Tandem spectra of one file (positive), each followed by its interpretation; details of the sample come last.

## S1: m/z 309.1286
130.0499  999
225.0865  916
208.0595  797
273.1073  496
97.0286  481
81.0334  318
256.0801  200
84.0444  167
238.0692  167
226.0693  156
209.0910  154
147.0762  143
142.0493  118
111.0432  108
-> C11H21N2O8+; most likely C11H20N2O8 as [M+H]+. No structure assigned. Retention 39.8 min.
Chance of each structure for C11H20N2O8 [M+H]+: NC(=O)CCC(NCC(=O)C(O)C(O)C(O)CO)C(=O)O, p=45% | NC(=O)CCC(NC(C=O)C(O)C(O)C(O)CO)C(=O)O (in silico), p=3% | not listed, p=52%
Fragment ions: 81.0334 C5H5O+ | 84.0444 C4H6NO+ | 97.0286 C5H5O2+ | 111.0432 C6H7O2+ | 130.0499 C5H8NO3+ | 142.0493 C6H8NO3+ | 147.0762 C5H11N2O3+ | 208.0595 C10H10NO4+ | 209.0910 C10H13N2O3+ | 225.0865 C10H13N2O4+ | 226.0693 C10H12NO5+ | 238.0692 C11H12NO5+ | 256.0801 C11H14NO6+ | 273.1073 C11H17N2O6+

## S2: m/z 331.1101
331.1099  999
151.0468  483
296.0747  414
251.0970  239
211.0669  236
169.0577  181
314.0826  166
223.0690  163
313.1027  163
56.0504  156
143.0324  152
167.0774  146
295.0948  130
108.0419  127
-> C11H20N2NaO8+; most likely C11H20N2O8 as [M+Na]+. No structure assigned. Likely class: Carboxylic acids and derivatives. Retention 39.7 min.
Chance of each structure for C11H20N2O8 [M+Na]+: NC(=O)CCC(NC(C=O)C(O)C(O)C(O)CO)C(=O)O (in silico), p=13% | NC(=O)CCC(NC1C(O)OC(CO)C(O)C1O)C(=O)O (in silico), p=4% | NC(=O)CCC(NC1OC(CO)C(O)C(O)C1O)C(=O)O, p=3% | not listed, p=80%
Fragment ions: 56.0504 C3H6N+ | 108.0419 C4H7NNaO+ | 143.0324 C4H8NaO4+ | 151.0468 C5H8N2NaO2+ | 169.0577 C5H10N2NaO3+ | 223.0690 C8H12N2NaO4+ | 313.1027 C11H18N2NaO7+ | 314.0826 C11H17NNaO8+ | 331.1099 C11H20N2NaO8+ precursor

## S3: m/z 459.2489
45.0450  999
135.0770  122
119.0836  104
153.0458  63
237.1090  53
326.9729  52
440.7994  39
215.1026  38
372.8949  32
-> Unassigned. Retention 39.9 min.

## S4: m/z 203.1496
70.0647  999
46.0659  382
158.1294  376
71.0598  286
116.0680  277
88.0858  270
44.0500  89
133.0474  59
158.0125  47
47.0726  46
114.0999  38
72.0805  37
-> C8H19N4O2+; most likely C8H18N4O2 as [M+H]+. No structure assigned. Retention 39.7 min.
Fragment ions: 44.0500 C2H6N+ | 46.0659 C2H8N+ | 70.0647 C4H8N+ | 71.0598 C3H7N2+ | 88.0858 C3H10N3+ | 158.1294 C7H16N3O+

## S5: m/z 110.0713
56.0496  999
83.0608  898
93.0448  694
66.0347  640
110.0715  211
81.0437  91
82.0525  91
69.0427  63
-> C5H8N3+; most likely C5H7N3 as [M+H]+. No structure assigned. Retention 39.9 min.
Chance of each structure for C5H7N3 [M+H]+: 2-(1H-imidazol-5-yl)ethenamine, NC=Cc1cnc[nH]1, p=6% | 3,4-diaminopyridine, N=c1cc[nH]cc1N, p=4% | not listed, p=90%
Fragment ions: 56.0496 C3H6N+ | 66.0347 C4H4N+ | 81.0437 C4H5N2+ | 83.0608 C4H7N2+ | 93.0448 C5H5N2+ | 110.0715 C5H8N3+ precursor

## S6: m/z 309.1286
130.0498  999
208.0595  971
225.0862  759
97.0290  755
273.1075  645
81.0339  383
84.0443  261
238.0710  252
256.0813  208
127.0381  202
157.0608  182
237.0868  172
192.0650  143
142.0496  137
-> C11H21N2O8+; most likely C11H20N2O8 as [M+H]+. No structure assigned. Likely class: Carboxylic acids and derivatives. Retention 39.8 min.
Chance of each structure for C11H20N2O8 [M+H]+: NC(=O)CCC(NCC(=O)C(O)C(O)C(O)CO)C(=O)O, p=45% | NC(=O)CCC(NC(C=O)C(O)C(O)C(O)CO)C(=O)O (in silico), p=3% | not listed, p=52%
Fragment ions: 81.0339 C5H5O+ | 84.0443 C4H6NO+ | 97.0290 C5H5O2+ | 127.0381 C6H7O3+ | 130.0498 C5H8NO3+ | 142.0496 C6H8NO3+ | 157.0608 C6H9N2O3+ | 192.0650 C10H10NO3+ | 208.0595 C10H10NO4+ | 225.0862 C10H13N2O4+ | 237.0868 C11H13N2O4+ | 238.0710 C11H12NO5+ | 256.0813 C11H14NO6+ | 273.1075 C11H17N2O6+

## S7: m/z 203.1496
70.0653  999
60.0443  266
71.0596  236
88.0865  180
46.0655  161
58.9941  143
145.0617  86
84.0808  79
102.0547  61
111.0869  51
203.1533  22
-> C8H19N4O2+; most likely C8H18N4O2 as [M+H]+. No structure assigned. Likely class: Carboxylic acids and derivatives. Retention 39.7 min.
Chance of each structure for C8H18N4O2 [M+H]+: CN(C)NC=NC(CCCN)C(=O)O, p=7% | N,N-dimethylarginine, [H]N=C(NCCCC(N)C(=O)O)N(C)C, p=5% | not listed, p=88%
Fragment ions: 46.0655 C2H8N+ | 60.0443 C2H6NO+ | 70.0653 C4H8N+ | 71.0596 C3H7N2+ | 84.0808 C5H10N+ | 88.0865 C3H10N3+ | 102.0547 C4H8NO2+

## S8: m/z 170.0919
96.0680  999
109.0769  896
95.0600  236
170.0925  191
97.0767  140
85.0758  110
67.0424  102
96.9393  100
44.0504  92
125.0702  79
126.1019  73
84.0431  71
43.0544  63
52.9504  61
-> Neutral formula C7H11N3O2 ([M+H]+); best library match 3-methylhistidine, SMILES Cn1cncc1CC(N)C(=O)O. The spectrum does not separate it from 1-Methyl-L-histidine (Cn1cnc(CC(N)C(=O)O)c1). Retention 39.8 min.
Fragment ions: 85.0758 C4H9N2+ | 95.0600 C5H7N2+ | 97.0767 C5H9N2+ | 109.0769 C6H9N2+ | 125.0702 C6H9N2O+ | 126.1019 C6H12N3+ | 170.0925 C7H12N3O2+ precursor

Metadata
Species: Homo sapiens
Instrument: 6545 Q-TOF LC/MS
Study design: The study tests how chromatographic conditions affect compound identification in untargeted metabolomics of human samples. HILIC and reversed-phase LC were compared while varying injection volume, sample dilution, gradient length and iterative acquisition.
Sample: dose: 20 uL injection
Study: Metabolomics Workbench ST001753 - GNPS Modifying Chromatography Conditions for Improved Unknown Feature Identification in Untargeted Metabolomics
Tags: GNPS
